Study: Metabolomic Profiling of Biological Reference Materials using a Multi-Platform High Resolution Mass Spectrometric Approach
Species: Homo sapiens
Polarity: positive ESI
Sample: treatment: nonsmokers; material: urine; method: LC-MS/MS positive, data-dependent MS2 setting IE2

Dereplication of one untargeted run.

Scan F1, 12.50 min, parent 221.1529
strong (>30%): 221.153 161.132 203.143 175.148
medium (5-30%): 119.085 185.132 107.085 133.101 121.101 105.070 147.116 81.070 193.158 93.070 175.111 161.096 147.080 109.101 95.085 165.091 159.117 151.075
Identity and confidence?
Ion formula C14H21O2+; adduct and structure open.
Peaks: 81.070: C6H9+; 93.070: C7H9+; 95.085: C7H11+; 105.070: C8H9+; 107.085: C8H11+; 109.101: C8H13+; 119.085: C9H11+; 121.101: C9H13+; 133.101: C10H13+ loss of C4H8O2; 147.080: C10H11O+ loss of C4H10O; 147.116: C11H15+ loss of C3H6O2; 151.075: C9H11O2+ loss of C5H10; 159.117: C12H15+ loss of C2H6O2; 161.096: C11H13O+ loss of C3H8O; 161.132: C12H17+ loss of C2H4O2; 165.091: C10H13O2+ loss of C4H8; 175.111: C12H15O+ loss of C2H6O; 175.148: C13H19+ loss of CH2O2; 185.132: C14H17+ loss of 2 H2O; 193.158: C13H21O+ loss of CO; 203.143: C14H19O+ loss of H2O; 221.153: precursor

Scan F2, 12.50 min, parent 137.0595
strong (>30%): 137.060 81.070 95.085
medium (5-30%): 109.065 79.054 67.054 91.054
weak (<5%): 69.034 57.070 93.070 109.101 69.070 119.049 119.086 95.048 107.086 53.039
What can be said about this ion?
Ion formula C8H9O2+; adduct and structure open.
Peaks: 67.054: C5H7+ loss of C3H2O2; 69.034: C4H5O+ loss of C4H4O; 79.054: C6H7+ loss of C2H2O2; 81.070: C6H9+ loss of C2O2; 91.054: C7H7+ loss of CH2O2; 93.070: C7H9+ loss of CO2; 109.065: C7H9O+ loss of CO; 119.049: C8H7O+ loss of H2O; 137.060: precursor

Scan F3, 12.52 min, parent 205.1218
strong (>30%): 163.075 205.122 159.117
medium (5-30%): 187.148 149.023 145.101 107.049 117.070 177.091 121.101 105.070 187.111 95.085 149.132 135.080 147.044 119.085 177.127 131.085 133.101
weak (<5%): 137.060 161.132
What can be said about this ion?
Ion formula C13H17O2+; adduct and structure open. Likely class: Phenylpropanoic acids.
Peaks: 95.085: C7H11+; 105.070: C8H9+; 107.049: C7H7O+ loss of C6H10O; 117.070: C9H9+ loss of C4H8O2; 119.085: C9H11+ loss of C4H6O2; 121.101: C9H13+ loss of C4H4O2; 131.085: C10H11+ loss of C3H6O2; 133.101: C10H13+ loss of C3H4O2; 135.080: C9H11O+ loss of C4H6O; 137.060: C8H9O2+ loss of C5H8; 145.101: C11H13+ loss of C2H4O2; 147.044: C9H7O2+ loss of C4H10; 149.132: C11H17+ loss of C2O2; 159.117: C12H15+ loss of CH2O2; 161.132: C12H17+ loss of CO2; 163.075: C10H11O2+ loss of C3H6; 177.091: C11H13O2+ loss of C2H4; 177.127: C12H17O+ loss of CO; 187.111: C13H15O+ loss of H2O; 205.122: precursor

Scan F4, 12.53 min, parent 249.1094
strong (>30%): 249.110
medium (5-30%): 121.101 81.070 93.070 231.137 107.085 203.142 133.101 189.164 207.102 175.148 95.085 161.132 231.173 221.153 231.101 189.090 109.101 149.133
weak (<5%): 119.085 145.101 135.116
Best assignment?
Ion formula C12H18NaO4+; adduct and structure open. Another ion of the same compound would help confirm this.
Peaks: 81.070: C6H9+; 93.070: C7H9+; 95.085: C7H11+; 107.085: C8H11+; 109.101: C8H13+; 119.085: C9H11+; 121.101: C9H13+; 133.101: C10H13+; 135.116: C10H15+; 145.101: C11H13+; 207.102: C12H15O3+ loss of H3NaO; 249.110: precursor

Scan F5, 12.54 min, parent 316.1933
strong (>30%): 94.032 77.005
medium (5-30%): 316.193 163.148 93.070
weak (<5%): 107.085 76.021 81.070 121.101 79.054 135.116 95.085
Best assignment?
Ion formula C16H30NO3S+; adduct and structure open.
Peaks: 77.005: C2H5OS+; 93.070: C7H9+; 94.032: C2H8NOS+; 107.085: C8H11+; 163.148: C12H19+; 316.193: precursor

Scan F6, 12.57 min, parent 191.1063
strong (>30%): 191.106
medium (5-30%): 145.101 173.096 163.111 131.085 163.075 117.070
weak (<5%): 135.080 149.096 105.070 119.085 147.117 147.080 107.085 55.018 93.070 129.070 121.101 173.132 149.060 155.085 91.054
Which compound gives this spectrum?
Ion formula C12H15O2+; adduct and structure open.
Peaks: 55.018: C3H3O+; 91.054: C7H7+; 93.070: C7H9+ loss of C5H6O2; 105.070: C8H9+ loss of C4H6O2; 107.085: C8H11+ loss of C4H4O2; 117.070: C9H9+ loss of C3H6O2; 119.085: C9H11+ loss of C3H4O2; 121.101: C9H13+ loss of C3H2O2; 129.070: C10H9+ loss of C2H6O2; 131.085: C10H11+ loss of C2H4O2; 135.080: C9H11O+ loss of C3H4O; 145.101: C11H13+ loss of CH2O2; 147.080: C10H11O+ loss of C2H4O; 147.117: C11H15+ loss of CO2; 149.060: C9H9O2+ loss of C3H6; 149.096: C10H13O+ loss of C2H2O; 155.085: C12H11+ loss of 2 H2O; 163.075: C10H11O2+ loss of C2H4; 163.111: C11H15O+ loss of CO; 173.096: C12H13O+ loss of H2O; 191.106: precursor

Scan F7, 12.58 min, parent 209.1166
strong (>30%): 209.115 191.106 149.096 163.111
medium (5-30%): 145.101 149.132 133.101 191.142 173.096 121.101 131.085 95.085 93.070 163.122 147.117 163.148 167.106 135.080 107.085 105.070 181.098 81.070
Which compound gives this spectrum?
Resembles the [M+H]+ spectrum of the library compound (CC(C(=O)O)=C1CCC2(C)CCC(=O)C(C)C2C1=O, m/z 265.1434); the precursor differs by -C3H4O. Likely C12H16O3, observed as [M+H]+. Treat the relationship as a lead only.
Peaks: 81.070: C6H9+; 93.070: C7H9+; 95.085: C7H11+; 105.070: C8H9+; 107.085: C8H11+; 121.101: C9H13+ loss of C3H4O3; 131.085: C10H11+ loss of C2H6O3; 133.101: C10H13+ loss of C2H4O3; 135.080: C9H11O+ loss of C3H6O2; 145.101: C11H13+ loss of CH2O2 + H2O; 147.117: C11H15+ loss of CH2O3; 149.096: C10H13O+ loss of C2H4O2; 163.111: C11H15O+ loss of CH2O2; 173.096: C12H13O+ loss of 2 H2O; 191.106: C12H15O2+ loss of H2O; 209.115: precursor

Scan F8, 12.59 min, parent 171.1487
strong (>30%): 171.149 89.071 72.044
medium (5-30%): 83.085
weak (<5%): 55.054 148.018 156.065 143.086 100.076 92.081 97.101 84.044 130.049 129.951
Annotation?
Likely formula C9H18N2O ([M+H]+, ion C9H19N2O+).
Chance of each structure for C9H18N2O [M+H]+: 3-Cyclohexyl-1,1-dimethylurea, CN(C)C(=O)NC1CCCCC1 0.37; not listed 0.63
Peaks: 55.054: C4H7+; 72.044: C3H6NO+ loss of C6H13N; 83.085: C6H11+ loss of C3H8N2O; 89.071: C3H9N2O+ loss of C6H10; 171.149: precursor

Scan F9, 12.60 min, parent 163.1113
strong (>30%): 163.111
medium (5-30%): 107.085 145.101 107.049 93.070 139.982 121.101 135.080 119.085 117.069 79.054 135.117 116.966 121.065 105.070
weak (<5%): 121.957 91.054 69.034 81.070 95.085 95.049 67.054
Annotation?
Ion formula C11H15O+; adduct and structure open.
Peaks: 67.054: C5H7+ loss of C6H8O; 69.034: C4H5O+ loss of C7H10; 79.054: C6H7+ loss of C5H8O; 81.070: C6H9+ loss of C5H6O; 91.054: C7H7+ loss of C4H8O; 93.070: C7H9+ loss of C4H6O; 95.049: C6H7O+ loss of C5H8; 95.085: C7H11+ loss of C4H4O; 105.070: C8H9+ loss of C3H6O; 107.049: C7H7O+ loss of C4H8; 107.085: C8H11+ loss of C3H4O; 117.069: C9H9+ loss of C2H6O; 119.085: C9H11+ loss of C2H4O; 121.065: C8H9O+ loss of C3H6; 121.101: C9H13+ loss of C2H2O; 135.080: C9H11O+ loss of C2H4; 135.117: C10H15+ loss of CO; 145.101: C11H13+ loss of H2O; 163.111: precursor

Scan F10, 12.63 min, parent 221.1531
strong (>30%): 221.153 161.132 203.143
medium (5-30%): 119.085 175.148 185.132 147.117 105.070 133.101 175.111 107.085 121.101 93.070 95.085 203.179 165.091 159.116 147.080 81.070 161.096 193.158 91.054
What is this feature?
Ion formula C14H21O2+; adduct and structure open.
Peaks: 81.070: C6H9+; 91.054: C7H7+; 93.070: C7H9+; 95.085: C7H11+; 105.070: C8H9+; 107.085: C8H11+; 119.085: C9H11+; 121.101: C9H13+; 133.101: C10H13+ loss of C4H8O2; 147.080: C10H11O+ loss of C4H10O; 147.117: C11H15+ loss of C3H6O2; 159.116: C12H15+ loss of C2H6O2; 161.096: C11H13O+ loss of C3H8O; 161.132: C12H17+ loss of C2H4O2; 165.091: C10H13O2+ loss of C4H8; 175.111: C12H15O+ loss of C2H6O; 175.148: C13H19+ loss of CH2O2; 185.132: C14H17+ loss of 2 H2O; 193.158: C13H21O+ loss of CO; 203.143: C14H19O+ loss of H2O; 221.153: precursor

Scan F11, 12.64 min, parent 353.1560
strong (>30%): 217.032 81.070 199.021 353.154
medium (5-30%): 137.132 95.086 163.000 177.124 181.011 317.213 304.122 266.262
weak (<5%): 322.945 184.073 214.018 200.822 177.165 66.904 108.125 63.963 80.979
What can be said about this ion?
Likely formula C16H26O7 ([M+Na]+, ion C16H26NaO7+).
Chance of each structure for C16H26O7 [M+Na]+: CC1(C)C2CCC1(C)C(OC1OC(C(=O)O)C(O)C(O)C1O)C2 0.13; not listed 0.87
Peaks: 81.070: C6H9+; 95.086: C7H11+; 137.132: C10H17+; 163.000: C6H4NaO4+; 177.124: C10H18NaO+; 181.011: C6H6NaO5+; 199.021: C6H8NaO6+; 217.032: C6H10NaO7+; 353.154: precursor

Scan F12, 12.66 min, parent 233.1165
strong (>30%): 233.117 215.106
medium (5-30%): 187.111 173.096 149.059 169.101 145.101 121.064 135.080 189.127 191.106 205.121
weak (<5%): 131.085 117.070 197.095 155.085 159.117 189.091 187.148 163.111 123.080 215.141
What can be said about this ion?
Likely formula C14H16O3 ([M+H]+, ion C14H17O3+).
Peaks: 117.070: C9H9+; 121.064: C8H9O+; 123.080: C8H11O+; 131.085: C10H11+; 135.080: C9H11O+ loss of C5H6O2; 145.101: C11H13+ loss of C3H4O3; 149.059: C9H9O2+ loss of C5H8O; 155.085: C12H11+ loss of C2H6O3; 159.117: C12H15+ loss of C2H2O3; 163.111: C11H15O+ loss of C3H2O2; 169.101: C13H13+ loss of CH2O2 + H2O; 173.096: C12H13O+ loss of C2H4O2; 187.111: C13H15O+ loss of CH2O2; 189.091: C12H13O2+ loss of C2H4O; 189.127: C13H17O+ loss of CO2; 191.106: C12H15O2+ loss of C2H2O; 197.095: C14H13O+ loss of 2 H2O; 205.121: C13H17O2+ loss of CO; 215.106: C14H15O2+ loss of H2O; 233.117: precursor

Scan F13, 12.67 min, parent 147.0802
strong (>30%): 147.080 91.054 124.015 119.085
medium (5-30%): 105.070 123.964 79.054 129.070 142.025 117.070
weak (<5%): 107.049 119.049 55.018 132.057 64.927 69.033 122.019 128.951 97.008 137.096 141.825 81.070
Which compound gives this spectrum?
Ion formula C10H11O+; adduct and structure open.
Peaks: 55.018: C3H3O+ loss of C7H8; 69.033: C4H5O+ loss of C6H6; 79.054: C6H7+ loss of C4H4O; 91.054: C7H7+ loss of C3H4O; 105.070: C8H9+ loss of C2H2O; 107.049: C7H7O+ loss of C3H4; 117.070: C9H9+ loss of CH2O; 119.049: C8H7O+ loss of C2H4; 119.085: C9H11+ loss of CO; 129.070: C10H9+ loss of H2O; 147.080: precursor

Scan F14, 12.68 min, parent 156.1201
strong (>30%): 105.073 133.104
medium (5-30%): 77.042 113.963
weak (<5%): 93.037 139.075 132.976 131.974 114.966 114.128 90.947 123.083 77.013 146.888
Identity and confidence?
Not annotated.

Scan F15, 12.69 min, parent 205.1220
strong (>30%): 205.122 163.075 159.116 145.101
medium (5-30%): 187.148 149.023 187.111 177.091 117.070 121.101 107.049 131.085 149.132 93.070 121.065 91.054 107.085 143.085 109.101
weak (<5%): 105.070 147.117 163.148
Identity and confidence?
Ion formula C13H17O2+; adduct and structure open.
Peaks: 91.054: C7H7+; 93.070: C7H9+; 105.070: C8H9+; 107.049: C7H7O+ loss of C6H10O; 107.085: C8H11+ loss of C5H6O2; 109.101: C8H13+ loss of C5H4O2; 117.070: C9H9+ loss of C4H8O2; 121.065: C8H9O+ loss of C5H8O; 121.101: C9H13+ loss of C4H4O2; 131.085: C10H11+ loss of C3H6O2; 143.085: C11H11+ loss of C2H6O2; 145.101: C11H13+ loss of C2H4O2; 147.117: C11H15+ loss of C2H2O2; 149.132: C11H17+ loss of C2O2; 159.116: C12H15+ loss of CH2O2; 163.075: C10H11O2+ loss of C3H6; 177.091: C11H13O2+ loss of C2H4; 187.111: C13H15O+ loss of H2O; 205.122: precursor

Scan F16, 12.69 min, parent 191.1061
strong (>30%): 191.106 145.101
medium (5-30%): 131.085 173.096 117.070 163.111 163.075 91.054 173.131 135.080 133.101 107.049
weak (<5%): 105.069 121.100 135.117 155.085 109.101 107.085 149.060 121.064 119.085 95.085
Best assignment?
Ion formula C12H15O2+; adduct and structure open.
Peaks: 91.054: C7H7+; 95.085: C7H11+ loss of C5H4O2; 105.069: C8H9+ loss of C4H6O2; 107.049: C7H7O+ loss of C5H8O; 107.085: C8H11+ loss of C4H4O2; 109.101: C8H13+ loss of C4H2O2; 117.070: C9H9+ loss of C3H6O2; 119.085: C9H11+ loss of C3H4O2; 121.064: C8H9O+ loss of C4H6O; 121.100: C9H13+ loss of C3H2O2; 131.085: C10H11+ loss of C2H4O2; 133.101: C10H13+ loss of C2H2O2; 135.080: C9H11O+ loss of C3H4O; 135.117: C10H15+ loss of C2O2; 145.101: C11H13+ loss of CH2O2; 149.060: C9H9O2+ loss of C3H6; 155.085: C12H11+ loss of 2 H2O; 163.075: C10H11O2+ loss of C2H4; 163.111: C11H15O+ loss of CO; 173.096: C12H13O+ loss of H2O; 191.106: precursor

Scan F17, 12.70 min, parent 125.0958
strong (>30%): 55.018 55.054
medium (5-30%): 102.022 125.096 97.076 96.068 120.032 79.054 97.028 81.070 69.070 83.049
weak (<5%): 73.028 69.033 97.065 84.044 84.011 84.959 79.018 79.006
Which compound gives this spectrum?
Ion formula C8H13O+; adduct and structure open. Possibly formed in the source.
Peaks: 55.018: C3H3O+ loss of C5H10; 55.054: C4H7+ loss of C4H6O; 69.070: C5H9+ loss of C3H4O; 79.054: C6H7+ loss of C2H6O; 81.070: C6H9+ loss of C2H4O; 83.049: C5H7O+ loss of C3H6; 125.096: precursor

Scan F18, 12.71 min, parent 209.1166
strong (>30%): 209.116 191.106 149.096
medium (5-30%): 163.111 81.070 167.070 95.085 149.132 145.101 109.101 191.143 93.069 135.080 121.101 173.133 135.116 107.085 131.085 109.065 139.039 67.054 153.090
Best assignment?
Ion formula C12H17O3+; adduct and structure open.
Peaks: 67.054: C5H7+; 81.070: C6H9+; 93.069: C7H9+; 95.085: C7H11+; 107.085: C8H11+; 109.065: C7H9O+; 109.101: C8H13+; 121.101: C9H13+ loss of C3H4O3; 131.085: C10H11+ loss of C2H6O3; 135.080: C9H11O+ loss of C3H6O2; 135.116: C10H15+ loss of C2H2O3; 139.039: C7H7O3+ loss of C5H10; 145.101: C11H13+ loss of CH2O2 + H2O; 149.096: C10H13O+ loss of C2H4O2; 153.090: C9H13O2+ loss of C3H4O; 163.111: C11H15O+ loss of CH2O2; 167.070: C9H11O3+ loss of C3H6; 191.106: C12H15O2+ loss of H2O; 209.116: precursor

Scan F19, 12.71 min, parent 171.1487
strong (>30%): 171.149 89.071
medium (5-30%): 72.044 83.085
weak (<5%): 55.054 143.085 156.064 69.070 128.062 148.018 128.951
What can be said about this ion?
Likely formula C9H18N2O ([M+H]+, ion C9H19N2O+).
Chance of each structure for C9H18N2O [M+H]+: 3-Cyclohexyl-1,1-dimethylurea, CN(C)C(=O)NC1CCCCC1 0.37; not listed 0.63
Peaks: 55.054: C4H7+; 69.070: C5H9+; 72.044: C3H6NO+ loss of C6H13N; 83.085: C6H11+ loss of C3H8N2O; 89.071: C3H9N2O+ loss of C6H10; 171.149: precursor

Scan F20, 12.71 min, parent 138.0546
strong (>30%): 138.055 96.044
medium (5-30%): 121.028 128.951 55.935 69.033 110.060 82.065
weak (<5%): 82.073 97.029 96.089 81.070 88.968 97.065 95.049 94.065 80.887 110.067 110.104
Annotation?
Ion formula C7H8NO2+; adduct and structure open. Possibly formed in the source.
Peaks: 69.033: C4H5O+ loss of C3H3NO; 82.065: C5H8N+ loss of C2O2; 94.065: C6H8N+ loss of CO2; 95.049: C6H7O+ loss of HNCO; 96.044: C5H6NO+ loss of C2H2O; 97.029: C5H5O2+ loss of C2H3N; 110.060: C6H8NO+ loss of CO; 121.028: C7H5O2+ loss of NH3; 138.055: precursor

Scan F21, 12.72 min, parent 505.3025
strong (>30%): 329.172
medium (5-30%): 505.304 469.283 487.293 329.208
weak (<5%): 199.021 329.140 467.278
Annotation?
No confident match or formula.

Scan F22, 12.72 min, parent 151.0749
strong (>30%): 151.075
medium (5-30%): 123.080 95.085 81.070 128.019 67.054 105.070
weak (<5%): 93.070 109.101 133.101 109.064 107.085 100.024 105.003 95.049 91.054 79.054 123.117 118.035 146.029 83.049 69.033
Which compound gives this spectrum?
Ion formula C9H11O2+; adduct and structure open.
Peaks: 67.054: C5H7+ loss of C4H4O2; 69.033: C4H5O+ loss of C5H6O; 79.054: C6H7+ loss of C3H4O2; 81.070: C6H9+ loss of C3H2O2; 83.049: C5H7O+ loss of C4H4O; 91.054: C7H7+ loss of C2H4O2; 93.070: C7H9+ loss of C2H2O2; 95.049: C6H7O+ loss of C3H4O; 95.085: C7H11+ loss of C2O2; 105.070: C8H9+ loss of CH2O2; 107.085: C8H11+ loss of CO2; 109.064: C7H9O+ loss of C2H2O; 123.080: C8H11O+ loss of CO; 151.075: precursor

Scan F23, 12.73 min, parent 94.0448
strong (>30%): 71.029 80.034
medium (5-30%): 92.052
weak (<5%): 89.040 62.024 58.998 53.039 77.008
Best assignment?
Not annotated.

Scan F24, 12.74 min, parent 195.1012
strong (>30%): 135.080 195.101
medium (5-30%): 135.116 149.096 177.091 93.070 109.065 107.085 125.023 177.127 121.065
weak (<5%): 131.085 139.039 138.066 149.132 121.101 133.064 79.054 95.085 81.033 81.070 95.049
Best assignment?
Ion formula C11H15O3+; adduct and structure open.
Peaks: 93.070: C7H9+; 107.085: C8H11+ loss of C3H4O3; 109.065: C7H9O+ loss of C4H6O2; 121.065: C8H9O+ loss of C3H6O2; 125.023: C6H5O3+ loss of C5H10; 131.085: C10H11+ loss of CH2O2 + H2O; 135.080: C9H11O+ loss of C2H4O2; 139.039: C7H7O3+ loss of C4H8; 149.096: C10H13O+ loss of CH2O2; 177.091: C11H13O2+ loss of H2O; 195.101: precursor

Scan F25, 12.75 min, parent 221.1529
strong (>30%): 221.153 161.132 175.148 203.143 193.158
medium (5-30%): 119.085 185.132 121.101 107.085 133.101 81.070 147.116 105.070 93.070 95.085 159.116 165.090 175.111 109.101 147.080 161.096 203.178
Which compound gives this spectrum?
Ion formula C14H21O2+; adduct and structure open.
Peaks: 81.070: C6H9+; 93.070: C7H9+; 95.085: C7H11+; 105.070: C8H9+; 107.085: C8H11+; 109.101: C8H13+; 119.085: C9H11+; 121.101: C9H13+; 133.101: C10H13+ loss of C4H8O2; 147.080: C10H11O+ loss of C4H10O; 147.116: C11H15+ loss of C3H6O2; 159.116: C12H15+ loss of C2H6O2; 161.096: C11H13O+ loss of C3H8O; 161.132: C12H17+ loss of C2H4O2; 165.090: C10H13O2+ loss of C4H8; 175.111: C12H15O+ loss of C2H6O; 175.148: C13H19+ loss of CH2O2; 185.132: C14H17+ loss of 2 H2O; 193.158: C13H21O+ loss of CO; 203.143: C14H19O+ loss of H2O; 221.153: precursor
